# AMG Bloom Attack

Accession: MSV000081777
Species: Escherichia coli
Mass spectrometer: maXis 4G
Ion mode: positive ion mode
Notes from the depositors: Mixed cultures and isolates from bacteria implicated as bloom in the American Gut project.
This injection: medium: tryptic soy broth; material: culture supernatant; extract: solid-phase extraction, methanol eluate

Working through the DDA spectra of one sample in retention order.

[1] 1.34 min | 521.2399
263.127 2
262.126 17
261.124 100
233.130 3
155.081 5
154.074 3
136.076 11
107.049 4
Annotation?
Ion formula C28H33N4O6+; adduct and structure open.
Fragment ions: m/z 261.124 C14H17N2O3+; m/z 155.081 C7H11N2O2+; m/z 136.076 C8H10NO+

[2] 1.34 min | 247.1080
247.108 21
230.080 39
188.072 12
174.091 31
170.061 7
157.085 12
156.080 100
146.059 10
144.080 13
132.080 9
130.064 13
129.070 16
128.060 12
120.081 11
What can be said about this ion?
Likely formula C13H14N2O3 ([M+H]+, ion C13H15N2O3+).
Fragment ions: m/z 247.108 C13H15N2O3+ precursor; m/z 230.080 C13H12NO3+; m/z 188.072 C11H10NO2+; m/z 174.091 C11H12NO+; m/z 170.061 C11H8NO+; m/z 156.080 C11H10N+; m/z 146.059 C9H8NO+; m/z 144.080 C10H10N+; m/z 132.080 C9H10N+; m/z 130.064 C9H8N+; m/z 129.070 C10H9+; m/z 120.081 C8H10N+
Ranked candidates for C13H14N2O3 [M+H]+: O=C(O)C1Cc2c([nH]c3ccccc23)C(CO)N1 43%; 2-amino-5-(1H-indol-3-yl)-4-oxopentanoic acid, NC(CC(=O)Cc1c[nH]c2ccccc12)C(=O)O 4%; something else 53%

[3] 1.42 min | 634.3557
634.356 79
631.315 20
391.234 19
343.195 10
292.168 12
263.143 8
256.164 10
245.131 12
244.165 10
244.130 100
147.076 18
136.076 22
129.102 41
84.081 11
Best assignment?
Likely formula C30H47N7O8 ([M+H]+, ion C30H48N7O8+).
Fragment ions: m/z 634.356 C30H48N7O8+ precursor; m/z 292.168 C20H22NO+; m/z 263.143 C19H19O+; m/z 256.164 C12H22N3O3+; m/z 244.165 C11H22N3O3+; m/z 147.076 C5H11N2O3+; m/z 136.076 C8H10NO+; m/z 129.102 C6H13N2O+; m/z 84.081 C5H10N+
Ranked candidates for C30H47N7O8 [M+H]+: CC(C)C(NC(=O)C(CCCCN)NC(=O)C(N)Cc1ccc(O)cc1)C(=O)N1CCCC1C(=O)NC(CCC(N)=O)C(=O)O (in silico) 21%; CC(C)C(NC(=O)C(Cc1ccc(O)cc1)NC(=O)C(N)CCCCN)C(=O)N1CCCC1C(=O)NC(CCC(N)=O)C(=O)O (in silico) 4%; something else 75%

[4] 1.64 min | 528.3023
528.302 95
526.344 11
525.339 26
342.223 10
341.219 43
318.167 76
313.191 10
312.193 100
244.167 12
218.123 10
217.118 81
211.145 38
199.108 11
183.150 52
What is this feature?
Likely formula C24H41N5O8 ([M+H]+, ion C24H42N5O8+).
Fragment ions: m/z 528.302 C24H42N5O8+ precursor; m/z 312.193 C15H26N3O4+; m/z 217.118 C9H17N2O4+; m/z 211.145 C11H19N2O2+; m/z 199.108 C9H15N2O3+; m/z 183.150 C10H19N2O+
Ranked candidates for C24H41N5O8 [M+H]+: CCC(C)C(NC(=O)C1CCCN1)C(=O)NC(C(=O)N1CCCC1C(=O)NC(C(=O)O)C(C)O)C(C)O (in silico) 8%; CC(C)CC(NC(=O)C1CCCN1)C(=O)NC(C(=O)N1CCCC1C(=O)NC(C(=O)O)C(C)O)C(C)O (in silico) 5%; something else 87%

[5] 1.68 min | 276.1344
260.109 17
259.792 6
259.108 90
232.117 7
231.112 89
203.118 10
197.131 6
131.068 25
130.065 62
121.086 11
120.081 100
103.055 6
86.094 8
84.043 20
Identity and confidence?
Ion formula C14H18N3O3+; adduct and structure open. Class: Carboxylic acids and derivatives.
Fragment ions: m/z 259.108 C14H15N2O3+; m/z 231.112 C13H15N2O2+; m/z 203.118 C12H15N2O+; m/z 130.065 C9H8N+; m/z 120.081 C8H10N+; m/z 103.055 C8H7+; m/z 84.043 C4H6NO+

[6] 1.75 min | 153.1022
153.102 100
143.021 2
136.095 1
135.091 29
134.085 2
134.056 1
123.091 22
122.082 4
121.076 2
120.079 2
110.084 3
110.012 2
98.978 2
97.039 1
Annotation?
Likely formula C8H12N2O ([M+H]+, ion C8H13N2O+).
Fragment ions: m/z 153.102 C8H13N2O+ precursor; m/z 135.091 C8H11N2+; m/z 123.091 C7H11N2+; m/z 121.076 C7H9N2+; m/z 97.039 C4H5N2O+
Ranked candidates for C8H12N2O [M+H]+: 2-(3,6-dimethylpyrazin-2-yl)ethanol, Cc1cnc(C)c(CCO)n1 30%; 2-(5,6-dimethylpyrazin-2-yl)ethanol, Cc1ncc(CCO)nc1C 7%; Cc1cnc(CCO)c(C)n1 (in silico) 6%; something else 57%

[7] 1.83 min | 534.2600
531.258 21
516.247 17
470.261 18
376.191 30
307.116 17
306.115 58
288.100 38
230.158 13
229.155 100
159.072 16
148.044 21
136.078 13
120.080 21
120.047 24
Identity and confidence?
Likely formula C22H39N5O8S ([M+H]+, ion C22H40N5O8S+). Class: Polypeptides.
Fragment ions: m/z 516.247 C22H38N5O7S+; m/z 306.115 C12H20NO8+; m/z 229.155 C11H21N2O3+; m/z 148.044 C5H10NO2S+; m/z 136.078 C5H14NOS+; m/z 120.080 C8H10N+; m/z 120.047 C4H10NOS+

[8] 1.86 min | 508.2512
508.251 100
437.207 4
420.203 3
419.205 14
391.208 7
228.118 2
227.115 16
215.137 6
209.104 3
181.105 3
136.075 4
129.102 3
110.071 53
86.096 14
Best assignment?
Likely formula C22H33N7O7 ([M+H]+, ion C22H34N7O7+).
Fragment ions: m/z 508.251 C22H34N7O7+ precursor; m/z 391.208 C18H27N6O4+; m/z 215.137 C10H19N2O3+; m/z 209.104 C9H13N4O2+; m/z 136.075 C8H10NO+; m/z 129.102 C6H13N2O+; m/z 110.071 C5H8N3+; m/z 86.096 C5H12N+
Ranked candidates for C22H33N7O7 [M+H]+: CCC(C)C(NC(=O)CNC(=O)C1CCC(=O)N1)C(=O)NC(Cc1cnc[nH]1)C(=O)NC(C)C(=O)O (in silico) 21%; something else 79%

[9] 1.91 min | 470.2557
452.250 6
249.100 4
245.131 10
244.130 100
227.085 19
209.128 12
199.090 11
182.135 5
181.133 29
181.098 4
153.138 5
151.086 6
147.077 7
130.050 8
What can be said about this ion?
No confident match or formula.

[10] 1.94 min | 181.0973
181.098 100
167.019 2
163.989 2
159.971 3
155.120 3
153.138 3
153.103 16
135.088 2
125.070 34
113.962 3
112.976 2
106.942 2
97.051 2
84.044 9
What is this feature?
Ion formula C9H13N2O2+; adduct and structure open.
Fragment ions: m/z 181.098 C9H13N2O2+ precursor; m/z 153.103 C8H13N2O+; m/z 125.070 C6H9N2O+; m/z 84.044 C4H6NO+

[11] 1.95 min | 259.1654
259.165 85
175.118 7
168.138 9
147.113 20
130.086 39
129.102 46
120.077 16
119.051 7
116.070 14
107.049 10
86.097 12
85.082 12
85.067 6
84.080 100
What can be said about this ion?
Tentative composition C12H23N2O4+.
Fragment ions: m/z 259.165 C12H23N2O4+ precursor; m/z 168.138 C10H18NO+; m/z 147.113 C6H15N2O2+; m/z 130.086 C6H12NO2+; m/z 129.102 C6H13N2O+; m/z 116.070 C5H10NO2+; m/z 107.049 C7H7O+; m/z 86.097 C5H12N+; m/z 84.080 C5H10N+

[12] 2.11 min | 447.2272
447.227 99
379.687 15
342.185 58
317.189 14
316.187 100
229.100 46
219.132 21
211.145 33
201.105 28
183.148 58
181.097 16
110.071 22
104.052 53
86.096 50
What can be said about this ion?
Likely formula C19H34N4O6S ([M+H]+, ion C19H35N4O6S+).
Fragment ions: m/z 447.227 C19H35N4O6S+ precursor; m/z 342.185 C16H28N3O3S+; m/z 316.187 C14H26N3O5+; m/z 219.132 C9H19N2O4+; m/z 211.145 C11H19N2O2+; m/z 201.105 C9H17N2OS+; m/z 183.148 C10H19N2O+; m/z 181.097 C9H13N2O2+; m/z 110.071 C5H8N3+; m/z 104.052 C4H10NS+; m/z 86.096 C5H12N+
Ranked candidates for C19H34N4O6S [M+H]+: CSCCC(N)C(=O)N1CCCC1C(=O)NC(CC(C)C)C(=O)NC(CO)C(=O)O (in silico) 8%; CCC(C)C(NC(=O)C1CCCN1C(=O)C(N)CCSC)C(=O)NC(CO)C(=O)O (in silico) 7%; something else 85%

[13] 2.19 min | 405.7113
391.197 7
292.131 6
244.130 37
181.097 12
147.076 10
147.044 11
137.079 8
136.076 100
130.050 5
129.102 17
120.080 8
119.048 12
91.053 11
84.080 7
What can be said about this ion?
No confident match or formula.

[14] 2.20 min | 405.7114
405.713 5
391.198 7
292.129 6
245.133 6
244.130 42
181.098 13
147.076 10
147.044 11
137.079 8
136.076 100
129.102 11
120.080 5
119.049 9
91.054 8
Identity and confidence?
No annotation.

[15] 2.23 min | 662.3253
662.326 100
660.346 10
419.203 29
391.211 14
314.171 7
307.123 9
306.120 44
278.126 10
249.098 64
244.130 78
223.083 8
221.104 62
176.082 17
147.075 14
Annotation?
Likely formula C29H43N9O9 ([M+H]+, ion C29H44N9O9+).
Fragment ions: m/z 662.326 C29H44N9O9+ precursor; m/z 176.082 C9H10N3O+; m/z 147.075 C5H11N2O3+
Ranked candidates for C29H43N9O9 [M+H]+: CCC(C)C(NC(=O)CNC(=O)C(Cc1cnc[nH]1)NC(=O)C1CCC(=O)N1)C(=O)N1CCCC1C(=O)NC(CCC(N)=O)C(=O)O (in silico) 8%; CC(C)CC(NC(=O)CNC(=O)C(Cc1cnc[nH]1)NC(=O)C1CCC(=O)N1)C(=O)N1CCCC1C(=O)NC(CCC(N)=O)C(=O)O (in silico) 3%; something else 89%

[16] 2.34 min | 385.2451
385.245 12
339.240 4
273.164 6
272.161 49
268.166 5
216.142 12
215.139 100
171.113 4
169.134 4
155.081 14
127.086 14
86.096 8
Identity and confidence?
Likely formula C18H32N4O5 ([M+H]+, ion C18H33N4O5+).
Fragment ions: m/z 385.245 C18H33N4O5+ precursor; m/z 339.240 C17H31N4O3+; m/z 268.166 C13H22N3O3+; m/z 215.139 C10H19N2O3+; m/z 169.134 C9H17N2O+; m/z 155.081 C7H11N2O2+; m/z 127.086 C6H11N2O+; m/z 86.096 C5H12N+
Ranked candidates for C18H32N4O5 [M+H]+: CCC(C)C(N)C(=O)NCC(=O)N1CCCC1C(=O)NC(C(=O)O)C(C)C (in silico) 11%; CC(C)CC(N)C(=O)NCC(=O)N1CCCC1C(=O)NC(C(=O)O)C(C)C (in silico) 11%; something else 78%

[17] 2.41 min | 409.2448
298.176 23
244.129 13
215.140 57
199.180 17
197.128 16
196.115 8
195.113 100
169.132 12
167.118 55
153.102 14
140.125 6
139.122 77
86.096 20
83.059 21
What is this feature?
Likely formula C20H32N4O5 ([M+H]+, ion C20H33N4O5+).
Fragment ions: m/z 244.129 C10H18N3O4+; m/z 215.140 C10H19N2O3+; m/z 199.180 C11H23N2O+; m/z 197.128 C10H17N2O2+; m/z 195.113 C10H15N2O2+; m/z 169.132 C9H17N2O+; m/z 167.118 C9H15N2O+; m/z 153.102 C8H13N2O+; m/z 139.122 C8H15N2+; m/z 86.096 C5H12N+; m/z 83.059 C4H7N2+
Ranked candidates for C20H32N4O5 [M+H]+: CC(C)C(NC(=O)C1CCCN1C(=O)C1CCCN1C(=O)C1CCCN1)C(=O)O (in silico) 7%; CC(C)C(NC(=O)C1CCCN1C(=O)C1CCCN1)C(=O)N1CCCC1C(=O)O (in silico) 5%; something else 88%

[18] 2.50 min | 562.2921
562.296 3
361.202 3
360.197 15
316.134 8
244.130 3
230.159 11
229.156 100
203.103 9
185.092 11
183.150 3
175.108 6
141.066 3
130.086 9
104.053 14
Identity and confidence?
Likely formula C24H43N5O8S ([M+H]+, ion C24H44N5O8S+).
Fragment ions: m/z 316.134 C13H22N3O4S+; m/z 229.156 C11H21N2O3+; m/z 203.103 C8H15N2O4+; m/z 185.092 C8H13N2O3+; m/z 175.108 C7H15N2O3+; m/z 130.086 C6H12NO2+; m/z 104.053 C4H10NS+

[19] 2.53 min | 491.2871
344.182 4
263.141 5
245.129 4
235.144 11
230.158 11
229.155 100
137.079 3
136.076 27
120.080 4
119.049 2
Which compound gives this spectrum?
Likely formula C25H38N4O6 ([M+H]+, ion C25H39N4O6+).
Fragment ions: m/z 245.129 C14H17N2O2+; m/z 235.144 C13H19N2O2+; m/z 229.155 C11H21N2O3+; m/z 136.076 C8H10NO+
Ranked candidates for C25H38N4O6 [M+H]+: tyrosyl-l-valyl-l-prolyl-l-leucine, CC(C)CC(NC(=O)C1CCCN1C(=O)C(NC(=O)C(N)Cc1ccc(O)cc1)C(C)C)C(=O)O 46%; CCC(C)C(NC(=O)C1CCCN1C(=O)C(NC(=O)C(N)Cc1ccc(O)cc1)C(C)C)C(=O)O (in silico) 9%; something else 45%

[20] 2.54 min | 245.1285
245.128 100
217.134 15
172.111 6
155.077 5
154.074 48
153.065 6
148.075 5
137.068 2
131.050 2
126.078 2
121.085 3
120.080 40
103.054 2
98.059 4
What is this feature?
Ion formula C14H17N2O2+; adduct and structure open. Class: Carboxylic acids and derivatives.
Fragment ions: m/z 245.128 C14H17N2O2+ precursor; m/z 217.134 C13H17N2O+; m/z 172.111 C12H14N+; m/z 153.065 C7H9N2O2+; m/z 148.075 C9H10NO+; m/z 131.050 C9H7O+; m/z 120.080 C8H10N+; m/z 103.054 C8H7+; m/z 98.059 C5H8NO+
